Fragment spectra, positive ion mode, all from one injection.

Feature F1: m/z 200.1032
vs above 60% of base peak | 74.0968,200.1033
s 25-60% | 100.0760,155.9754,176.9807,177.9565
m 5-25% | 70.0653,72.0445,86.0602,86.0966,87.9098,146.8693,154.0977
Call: The ion is C8H14N3O3+. May be an in-source fragment. Confidence 0.90. Observed at 28 s.

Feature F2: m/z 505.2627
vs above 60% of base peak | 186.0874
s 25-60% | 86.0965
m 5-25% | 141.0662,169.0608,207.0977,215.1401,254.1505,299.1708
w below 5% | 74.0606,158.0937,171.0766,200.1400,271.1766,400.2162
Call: Likely formula C20H36N6O9 ([M+H]+, ion C20H37N6O9+). Class: Carboxylic acids and derivatives. Confidence 0.98. Observed at 30 s.

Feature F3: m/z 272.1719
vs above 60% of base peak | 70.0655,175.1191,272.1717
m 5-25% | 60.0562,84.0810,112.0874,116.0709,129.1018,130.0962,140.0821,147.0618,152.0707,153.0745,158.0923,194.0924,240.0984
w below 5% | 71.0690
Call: Peaks explained: 175.1191 C6H15N4O2+, 70.0655 C4H8N+. Likely formula C11H21N5O3 ([M+H]+, ion C11H22N5O3+). Class: Carboxylic acids and derivatives. Confidence 0.98. Observed at 25 s.
Possible structures for C11H21N5O3 [M+H]+ (probability): 0.06 Prolylarginine, N=C(N)NCCCC(NC(=O)C1CCCN1)C(=O)O; 0.05 NC(N)=NCCCC(N)C(=O)N1CCCC1C(=O)O; 0.89 something else

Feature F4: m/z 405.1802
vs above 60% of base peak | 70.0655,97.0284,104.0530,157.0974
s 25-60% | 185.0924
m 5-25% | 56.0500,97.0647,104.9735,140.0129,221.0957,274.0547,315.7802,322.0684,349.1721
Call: Fragments: 157.0974 C7H13N2O2+, 104.0530 C4H10NS+, 97.0284 C5H5O2+, 70.0655 C4H8N+. Likely formula C16H28N4O6S ([M+H]+, ion C16H29N4O6S+). Class: Polypeptides. Confidence 0.98. Observed at 34 s.
Possible structures for C16H28N4O6S [M+H]+ (probability): 0.22 CSCCC(NC(=O)C1CCCN1C(=O)C(N)CO)C(=O)NC(C)C(=O)O (in silico); 0.78 something else

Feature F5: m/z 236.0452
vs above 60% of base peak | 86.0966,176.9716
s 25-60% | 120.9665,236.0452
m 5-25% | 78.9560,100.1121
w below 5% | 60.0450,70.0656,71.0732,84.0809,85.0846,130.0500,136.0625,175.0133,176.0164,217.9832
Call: The ion is C6H16KNO4P+. This ion alone may not settle the call. Confidence 0.93. Observed at 16 s.

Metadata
Sample origin: Mus musculus
Instrument: Q Exactive
Preparation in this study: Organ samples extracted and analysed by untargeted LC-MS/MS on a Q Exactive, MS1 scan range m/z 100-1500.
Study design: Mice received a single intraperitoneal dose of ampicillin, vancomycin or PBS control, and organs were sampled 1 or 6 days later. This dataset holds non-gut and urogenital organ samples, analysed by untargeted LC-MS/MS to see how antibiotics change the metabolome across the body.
Sex: female
Title: ABX 3D Mouse Plates 22-28
Tags: 3DMouse
